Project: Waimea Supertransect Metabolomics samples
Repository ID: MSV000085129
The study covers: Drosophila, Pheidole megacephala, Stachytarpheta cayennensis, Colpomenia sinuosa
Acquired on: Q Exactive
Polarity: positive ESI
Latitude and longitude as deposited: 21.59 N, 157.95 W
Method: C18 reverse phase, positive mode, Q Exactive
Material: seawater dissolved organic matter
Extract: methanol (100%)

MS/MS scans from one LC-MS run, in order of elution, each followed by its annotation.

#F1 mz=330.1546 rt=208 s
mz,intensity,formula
313.129,54,C15H21O7+ loss of NH3
295.154,28,
295.118,100,C15H19O6+ loss of H2O + NH3
281.101,25,
277.108,53,C15H17O5+ loss of 2 H2O + NH3
267.123,52,C14H19O5+ loss of CH5NO2
253.108,24,C13H17O5+ loss of C2H7NO2
249.112,57,C14H17O4+ loss of CH7NO3
235.097,40,C13H15O4+ loss of C2H9NO3
231.102,28,C14H15O3+ loss of CH9NO4
221.118,23,C13H17O3+
207.102,23,C12H15O3+
203.107,23,C13H15O2+
189.091,29,C12H13O2+
Interpretation: Likely formula C15H20O7 ([M+NH4]+, ion C15H24NO7+). Confidence 0.98.

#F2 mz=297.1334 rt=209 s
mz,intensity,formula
297.134,100,C15H21O6+ precursor
279.124,86,C15H19O5+ loss of H2O
261.113,49,C15H17O4+ loss of 2 H2O
251.128,60,C14H19O4+ loss of CH2O2
233.118,77,C14H17O3+ loss of CH2O2 + H2O
219.101,68,
215.107,43,C14H15O2+ loss of CH6O4
205.122,47,C13H17O2+ loss of C2H4O4
205.086,48,
191.107,68,C12H15O2+
191.071,42,C11H11O3+
187.112,41,C13H15O+
177.091,63,C11H13O2+
163.076,45,C10H11O2+
Interpretation: Likely formula C15H20O6 ([M+H]+, ion C15H21O6+). Confidence 0.91.

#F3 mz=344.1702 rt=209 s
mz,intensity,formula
327.145,41,C16H23O7+ loss of NH3
327.107,28,
309.134,100,C16H21O6+ loss of H2O + NH3
309.097,55,
291.123,62,C16H19O5+ loss of 2 H2O + NH3
281.139,32,C15H21O5+ loss of CH5NO2
281.103,26,C14H17O6+ loss of C2H9NO
263.128,54,C15H19O4+ loss of CH7NO3
249.113,42,C14H17O4+ loss of C2H9NO3
245.117,28,C15H17O3+ loss of CH9NO4
231.101,36,
221.117,26,
203.107,39,C13H15O2+
189.091,25,C12H13O2+
Interpretation: Likely formula C16H22O7 ([M+NH4]+, ion C16H26NO7+). Confidence 0.99.

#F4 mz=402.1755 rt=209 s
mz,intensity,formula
367.177,34,
367.140,94,C18H23O8+ loss of H2O + NH3
367.101,40,
349.166,34,
349.129,100,C18H21O7+ loss of 2 H2O + NH3
339.146,40,C17H23O7+ loss of CH5NO2
335.113,37,C17H19O7+ loss of CH9NO2
321.134,57,C17H21O6+ loss of CH7NO3
317.103,33,C17H17O6+ loss of CH11NO3
307.118,46,C16H19O6+ loss of C2H9NO3
303.123,43,C17H19O5+ loss of CH9NO4
289.108,52,C16H17O5+
261.113,36,C15H17O4+
153.055,36,C8H9O3+
Interpretation: Likely formula C18H24O9 ([M+NH4]+, ion C18H28NO9+). Confidence 0.95.

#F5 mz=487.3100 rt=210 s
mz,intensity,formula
487.313,5,C22H47O11+ precursor
239.149,7,C10H23O6+
195.123,6,C8H19O5+
187.133,5,C10H19O3+
177.112,10,C8H17O4+
151.097,5,C6H15O4+
143.107,19,C8H15O2+
133.086,77,C6H13O3+
131.070,5,C6H11O3+
99.081,33,C6H11O+
99.045,4,C5H7O2+
89.060,100,C4H9O2+
87.045,20,C4H7O2+
81.071,14,C6H9+
Interpretation: Ion formula C22H47O11+; adduct and structure open. Class: Organooxygen compounds. Confidence 0.98.

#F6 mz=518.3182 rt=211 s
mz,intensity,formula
501.291,15,C22H45O12+ loss of NH3
191.092,12,C8H15O5+
177.113,15,C8H17O4+
147.065,15,C6H11O4+
143.107,20,C8H15O2+
133.086,68,C6H13O3+
131.070,19,C6H11O3+
117.055,15,C5H9O3+
103.040,89,C4H7O3+
99.081,37,C6H11O+
99.045,45,C5H7O2+
89.060,100,C4H9O2+
87.045,57,C4H7O2+
81.071,18,C6H9+
Interpretation: Likely formula C22H44O12 ([M+NH4]+, ion C22H48NO12+). Confidence 0.97.

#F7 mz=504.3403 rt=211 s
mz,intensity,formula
487.312,29,C22H47O11+ loss of NH3
337.223,6,
231.160,7,C12H23O4+
187.133,12,C10H19O3+
177.112,15,C8H17O4+
151.097,8,C6H15O4+
143.107,29,C8H15O2+
133.086,93,C6H13O3+
131.071,8,C6H11O3+
99.081,34,C6H11O+
99.045,55,C5H7O2+
89.060,100,C4H9O2+
87.045,27,C4H7O2+
81.071,16,C6H9+
Interpretation: Likely formula C22H46O11 ([M+NH4]+, ion C22H50NO11+). Class: Organooxygen compounds. Confidence 0.98.

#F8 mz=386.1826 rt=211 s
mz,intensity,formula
369.155,36,C18H25O8+ loss of NH3
351.145,100,C18H23O7+ loss of H2O + NH3
351.107,53,
333.134,77,C18H21O6+ loss of 2 H2O + NH3
323.149,46,C17H23O6+ loss of CH5NO2
323.113,36,C16H19O7+ loss of C2H9NO
319.119,35,C17H19O6+ loss of CH9NO2
305.139,63,C17H21O5+ loss of CH7NO3
291.124,37,C16H19O5+ loss of C2H9NO3
287.128,49,C17H19O4+ loss of CH9NO4
273.113,48,C16H17O4+
245.118,37,C15H17O3+
203.107,33,C13H15O2+
89.060,35,C4H9O2+
Interpretation: Likely formula C18H24O8 ([M+NH4]+, ion C18H28NO8+). Confidence 0.98.

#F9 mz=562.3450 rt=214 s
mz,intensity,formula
545.316,13,
191.092,8,C8H15O5+
187.134,8,C10H19O3+
177.113,13,C8H17O4+
147.066,13,C6H11O4+
143.107,15,C8H15O2+
133.086,78,C6H13O3+
131.071,14,C6H11O3+
103.040,79,C4H7O3+
99.081,28,C6H11O+
99.045,17,C5H7O2+
89.060,100,C4H9O2+
87.045,44,C4H7O2+
81.071,15,C6H9+
Interpretation: Likely formula C24H48O13 ([M+NH4]+, ion C24H52NO13+). Confidence 0.99.

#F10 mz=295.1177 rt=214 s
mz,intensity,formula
295.118,100,C15H19O6+ precursor
277.144,44,
277.108,92,C15H17O5+ loss of H2O
259.097,42,C15H15O4+ loss of 2 H2O
249.113,79,C14H17O4+ loss of CH2O2
235.096,53,
235.061,40,C12H11O5+ loss of C3H8O
231.102,87,C14H15O3+ loss of CH2O2 + H2O
217.122,40,
217.086,73,C13H13O3+ loss of C2H6O3
203.107,59,C13H15O2+ loss of C2H4O4
189.091,73,C12H13O2+
175.075,61,C11H11O2+
161.096,52,C11H13O+
Interpretation: Ion formula C15H19O6+; adduct and structure open. Confidence 0.99.

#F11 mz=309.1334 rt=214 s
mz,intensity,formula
309.133,100,C16H21O6+ precursor
291.124,69,C16H19O5+ loss of H2O
273.113,57,C16H17O4+ loss of 2 H2O
263.129,54,C15H19O4+ loss of CH2O2
249.112,46,C14H17O4+ loss of C2H4O2
245.117,55,
231.102,68,C14H15O3+ loss of C2H6O3
217.122,33,C14H17O2+ loss of C2H4O4
217.086,32,
213.091,32,C14H13O2+ loss of C2H8O4
203.107,57,C13H15O2+
189.091,45,C12H13O2+
187.112,33,C13H15O+
117.055,30,C5H9O3+
Interpretation: Ion formula C16H21O6+; adduct and structure open. Confidence 1.00.

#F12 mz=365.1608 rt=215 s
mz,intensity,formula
365.160,100,C19H25O7+ precursor
347.149,68,C19H23O6+ loss of H2O
347.113,40,
329.139,41,C19H21O5+ loss of 2 H2O
301.145,45,C18H21O4+ loss of CH2O2 + H2O
301.109,35,C17H17O5+ loss of C2H8O2
287.129,33,C17H19O4+ loss of C2H6O3
287.093,39,C16H15O5+ loss of C3H10O2
259.097,36,C15H15O4+
255.139,32,C17H19O2+
241.122,37,
241.087,31,
227.108,33,C15H15O2+
99.045,44,C5H7O2+
Interpretation: Likely formula C19H24O7 ([M+H]+, ion C19H25O7+). Confidence 0.91.

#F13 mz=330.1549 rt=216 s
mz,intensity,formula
313.129,67,C15H21O7+ loss of NH3
295.154,29,
295.118,100,C15H19O6+ loss of H2O + NH3
281.103,23,C14H17O6+ loss of CH7NO
277.144,31,
277.108,41,C15H17O5+ loss of 2 H2O + NH3
267.123,53,C14H19O5+ loss of CH5NO2
263.092,29,C14H15O5+ loss of CH9NO2
253.107,30,C13H17O5+ loss of C2H7NO2
249.113,47,C14H17O4+ loss of CH7NO3
235.097,43,C13H15O4+ loss of C2H9NO3
221.117,44,C13H17O3+
207.102,27,C12H15O3+
189.091,25,C12H13O2+
Interpretation: Likely formula C15H20O7 ([M+NH4]+, ion C15H24NO7+). Confidence 0.98.

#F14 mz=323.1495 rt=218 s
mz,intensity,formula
323.149,100,C17H23O6+ precursor
305.139,96,C17H21O5+ loss of H2O
305.103,35,
287.128,46,C17H19O4+ loss of 2 H2O
277.144,36,C16H21O4+ loss of CH2O2
263.128,35,C15H19O4+ loss of C2H4O2
259.134,59,C16H19O3+ loss of CH2O2 + H2O
245.118,59,C15H17O3+ loss of C2H6O3
231.102,46,C14H15O3+ loss of C3H8O3
217.123,39,C14H17O2+
217.086,46,C13H13O3+
203.107,33,C13H15O2+
189.091,37,C12H13O2+
175.075,33,C11H11O2+
Interpretation: Ion formula C17H23O6+; adduct and structure open. Confidence 0.99.

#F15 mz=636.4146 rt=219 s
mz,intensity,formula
619.390,10,C28H59O14+ loss of NH3
195.122,4,
187.134,9,C10H19O3+
177.113,17,C8H17O4+
143.107,14,C8H15O2+
133.086,64,C6H13O3+
131.071,7,C6H11O3+
117.055,7,C5H9O3+
113.060,5,C6H9O2+
99.081,14,C6H11O+
99.045,43,C5H7O2+
89.060,100,C4H9O2+
87.045,22,C4H7O2+
81.071,8,C6H9+
Interpretation: Likely formula C28H58O14 ([M+NH4]+, ion C28H62NO14+). Confidence 0.97.

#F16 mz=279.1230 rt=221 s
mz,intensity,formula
279.124,100,C15H19O5+ precursor
261.112,63,
243.102,27,C15H15O3+ loss of 2 H2O
233.118,84,C14H17O3+ loss of CH2O2
219.101,45,
219.066,26,C12H11O4+ loss of C3H8O
215.107,49,C14H15O2+ loss of CH2O2 + H2O
201.091,26,C13H13O2+ loss of C2H6O3
191.107,37,C12H15O2+ loss of C3H4O3
187.112,33,C13H15O+ loss of C2H4O4
177.091,26,C11H13O2+
173.097,44,C12H13O+
159.081,28,C11H11O+
145.101,31,C11H13+
Interpretation: Ion formula C15H19O5+; adduct and structure open. Confidence 1.00.

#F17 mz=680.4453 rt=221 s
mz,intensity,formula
663.418,4,C30H63O15+ loss of NH3
231.160,5,C12H23O4+
187.133,5,
177.112,15,C8H17O4+
151.096,3,
143.107,12,C8H15O2+
133.086,71,C6H13O3+
131.071,5,C6H11O3+
113.097,3,
99.081,20,C6H11O+
99.045,25,C5H7O2+
89.060,100,C4H9O2+
87.045,19,C4H7O2+
81.071,8,C6H9+
Interpretation: Likely formula C30H62O15 ([M+NH4]+, ion C30H66NO15+). Class: Organooxygen compounds. Confidence 0.97.
Structure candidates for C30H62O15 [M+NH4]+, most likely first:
  0.10 CCC(COCCOCCOCCOCCO)(COCCOCCOCCOCCO)COCCOCCOCCOCCO (in silico)
  0.04 OCCOCCOCCOCCOCCOCCOCCCCOCCOCCOCCOCCOCCOCCOCCO
  0.86 none of these

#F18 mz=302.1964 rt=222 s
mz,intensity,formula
285.134,30,
267.160,100,C15H23O4+ loss of H2O + NH3
267.124,48,
249.149,69,C15H21O3+ loss of 2 H2O + NH3
231.138,44,C15H19O2+ loss of H9NO3
227.128,51,C12H19O4+ loss of C3H9NO
221.154,29,C14H21O2+ loss of CH7NO3
211.097,33,
209.117,85,C12H17O3+ loss of C3H11NO2
193.086,34,
181.122,52,C11H17O2+
165.091,55,C10H13O2+
147.081,27,C10H11O+
119.086,38,C9H11+
Interpretation: Likely formula C15H24O5 ([M+NH4]+, ion C15H28NO5+). Confidence 0.94.

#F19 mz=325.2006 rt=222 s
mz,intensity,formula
271.170,53,C18H23O2+ loss of 3 H2O
245.154,50,C16H21O2+ loss of C2H8O3
243.175,43,C17H23O+ loss of CH6O4
233.117,66,
217.159,68,C15H21O+
205.123,100,C13H17O2+
187.112,68,
179.107,56,C11H15O2+
159.117,75,C12H15+
149.096,95,C10H13O+
135.081,46,C9H11O+
133.101,44,C10H13+
121.101,44,C9H13+
107.086,80,C8H11+
Interpretation: Ion formula C18H29O5+; adduct and structure open. Confidence 1.00.

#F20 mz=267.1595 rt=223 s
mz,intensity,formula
249.149,91,C15H21O3+ loss of H2O
249.113,41,
231.138,66,C15H19O2+ loss of 2 H2O
221.154,57,C14H21O2+ loss of CH2O2
221.118,51,C13H17O3+ loss of C2H6O
207.102,45,C12H15O3+ loss of C3H8O
203.143,100,C14H19O+ loss of CH2O2 + H2O
189.091,38,C12H13O2+ loss of C3H10O2
175.148,47,C13H19+ loss of C2H4O4
165.091,77,C10H13O2+
161.096,55,C11H13O+
147.081,40,C10H11O+
119.086,65,C9H11+
107.086,55,C8H11+
Interpretation: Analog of parthenolide (C=C1C(=O)OC2C1CCC(C)=CCCC1(C)OC21); mass difference +18.0106, +H2O. 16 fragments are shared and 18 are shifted. That gives C15H23O4+. The formula is firmer than the structure. Possibly an in-source product of F18.

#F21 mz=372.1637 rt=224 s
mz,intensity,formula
355.139,56,C17H23O8+ loss of NH3
337.165,76,
337.128,100,C17H21O7+ loss of H2O + NH3
323.113,43,C16H19O7+ loss of CH7NO
319.155,62,
319.118,43,C17H19O6+ loss of 2 H2O + NH3
309.134,45,C16H21O6+ loss of CH5NO2
305.102,40,C16H17O6+ loss of CH9NO2
291.160,35,
291.123,57,C16H19O5+ loss of CH7NO3
277.108,63,C15H17O5+ loss of C2H9NO3
259.097,43,C15H15O4+
249.112,34,
231.102,35,C14H15O3+
Interpretation: Likely formula C17H22O8 ([M+NH4]+, ion C17H26NO8+). Confidence 0.97.

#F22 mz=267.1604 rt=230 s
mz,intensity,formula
267.159,100,C15H23O4+ precursor
249.149,36,C15H21O3+ loss of H2O
231.138,38,C15H19O2+ loss of 2 H2O
229.108,15,
221.154,28,C14H21O2+ loss of CH2O2
211.097,15,C11H15O4+ loss of C4H8
203.143,87,C14H19O+ loss of CH2O2 + H2O
175.148,17,C13H19+ loss of C2H4O4
165.091,24,C10H13O2+
161.096,15,C11H13O+
149.096,15,C10H13O+
121.102,48,C9H13+
119.086,14,C9H11+
107.086,16,C8H11+
Interpretation: Ion formula C15H23O4+; adduct and structure open. Class: Prenol lipids. Confidence 1.00.

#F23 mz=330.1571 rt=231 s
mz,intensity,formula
313.129,92,C15H21O7+ loss of NH3
295.154,37,
295.118,74,C15H19O6+ loss of H2O + NH3
277.144,29,
267.123,100,C14H19O5+ loss of CH5NO2
249.112,55,C14H17O4+ loss of CH7NO3
235.133,21,
235.097,22,C13H15O4+ loss of C2H9NO3
223.133,30,C13H19O3+
221.117,81,C13H17O3+
217.122,20,
207.102,21,C12H15O3+
195.102,43,C11H15O3+
151.112,22,C10H15O+
Interpretation: Likely formula C15H20O7 ([M+NH4]+, ion C15H24NO7+). Confidence 0.96.

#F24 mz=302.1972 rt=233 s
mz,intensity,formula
285.170,23,C15H25O5+ loss of NH3
267.159,100,C15H23O4+ loss of H2O + NH3
249.149,48,C15H21O3+ loss of 2 H2O + NH3
241.144,27,C13H21O4+ loss of C2H7NO
239.128,15,C13H19O4+ loss of C2H9NO
231.138,23,C15H19O2+ loss of H9NO3
221.154,78,C14H21O2+ loss of CH7NO3
221.120,13,
211.097,14,
203.143,39,C14H19O+ loss of CH9NO4
195.138,34,C12H19O2+
175.148,22,C13H19+
165.091,32,C10H13O2+
139.075,32,C8H11O2+
Interpretation: Likely formula C15H24O5 ([M+NH4]+, ion C15H28NO5+). Confidence 0.98.

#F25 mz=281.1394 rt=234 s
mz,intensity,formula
281.139,100,C15H21O5+ precursor
263.129,81,C15H19O4+ loss of H2O
245.118,48,C15H17O3+ loss of 2 H2O
235.133,84,C14H19O3+ loss of CH2O2
221.118,83,C13H17O3+ loss of C2H4O2
221.082,43,C12H13O4+ loss of C3H8O
217.123,79,C14H17O2+ loss of CH2O2 + H2O
203.107,62,C13H15O2+ loss of C2H6O3
189.128,36,C13H17O+ loss of C2H4O4
175.112,71,C12H15O+
175.076,39,C11H11O2+
161.096,58,C11H13O+
133.102,48,C10H13+
119.086,39,C9H11+
Interpretation: Ion formula C15H21O5+; adduct and structure open. Confidence 1.00.

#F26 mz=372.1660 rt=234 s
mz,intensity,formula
355.137,41,
337.166,88,
337.129,100,C17H21O7+ loss of H2O + NH3
323.114,43,C16H19O7+ loss of CH7NO
319.156,69,
319.119,41,C17H19O6+ loss of 2 H2O + NH3
309.135,50,C16H21O6+ loss of CH5NO2
305.103,48,C16H17O6+ loss of CH9NO2
295.120,41,C15H19O6+ loss of C2H7NO2
291.161,47,
291.124,50,C16H19O5+ loss of CH7NO3
277.109,64,C15H17O5+ loss of C2H9NO3
259.098,37,C15H15O4+
231.102,38,C14H15O3+
Interpretation: Likely formula C17H22O8 ([M+NH4]+, ion C17H26NO8+). Confidence 0.96.

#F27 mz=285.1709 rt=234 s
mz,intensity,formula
267.161,37,C15H23O4+ loss of H2O
249.149,52,C15H21O3+ loss of 2 H2O
241.144,23,C13H21O4+ loss of C2H4O
231.138,36,C15H19O2+ loss of 3 H2O
221.154,100,C14H21O2+ loss of CH2O2 + H2O
203.143,78,C14H19O+ loss of CH6O4
195.138,61,C12H19O2+ loss of C3H6O3
175.148,43,C13H19+
165.091,70,C10H13O2+
139.076,84,C8H11O2+
119.086,31,C9H11+
107.086,27,C8H11+
95.086,23,C7H11+
93.071,40,C7H9+
Interpretation: Ion formula C15H25O5+; adduct and structure open. Confidence 1.00.

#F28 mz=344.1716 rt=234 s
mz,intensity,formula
327.145,40,C16H23O7+ loss of NH3
309.171,32,
309.135,100,C16H21O6+ loss of H2O + NH3
295.119,36,C15H19O6+ loss of CH7NO
291.124,34,C16H19O5+ loss of 2 H2O + NH3
281.140,41,C15H21O5+ loss of CH5NO2
277.109,44,C15H17O5+ loss of CH9NO2
267.125,36,C14H19O5+ loss of C2H7NO2
263.130,37,C15H19O4+ loss of CH7NO3
249.113,49,C14H17O4+ loss of C2H9NO3
231.102,34,C14H15O3+
203.107,32,C13H15O2+
167.070,50,C9H11O3+
149.060,39,C9H9O2+
Interpretation: Likely formula C16H22O7 ([M+NH4]+, ion C16H26NO7+). Confidence 0.94.

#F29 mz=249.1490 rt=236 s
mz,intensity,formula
249.149,100,C15H21O3+ precursor
231.138,19,C15H19O2+ loss of H2O
231.102,13,
203.143,18,C14H19O+ loss of CH2O2
203.107,12,C13H15O2+ loss of C2H6O
189.127,11,C13H17O+ loss of C2H4O2
189.091,13,C12H13O2+ loss of C3H8O
189.055,8,
175.112,11,C12H15O+ loss of C3H6O2
175.075,8,C11H11O2+ loss of C4H10O
173.096,9,C12H13O+ loss of C3H8O2
161.096,15,C11H13O+ loss of C4H8O2
147.080,8,C10H11O+
145.102,10,C11H13+
Interpretation: Ion formula C15H21O3+; adduct and structure open. Confidence 1.00.

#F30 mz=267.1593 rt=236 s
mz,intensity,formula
267.160,95,C15H23O4+ precursor
249.149,86,C15H21O3+ loss of H2O
249.113,53,
231.138,51,C15H19O2+ loss of 2 H2O
221.153,54,
221.118,56,
207.102,44,
203.143,100,C14H19O+ loss of CH2O2 + H2O
189.091,47,
165.091,40,C10H13O2+
161.096,52,C11H13O+
147.081,41,C10H11O+
133.101,39,C10H13+
119.086,41,C9H11+
Interpretation: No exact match. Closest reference: Terrecyclic Acid, C=C1C(=O)CC2C3CCC(C(=O)O)C12CC3(C)C ([M+H]+ 249.1485), shifted by +18.0106 (+H2O). (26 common, 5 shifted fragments) That gives C15H23O4+. Treat the relationship as a lead only. May be an in-source fragment of F24.
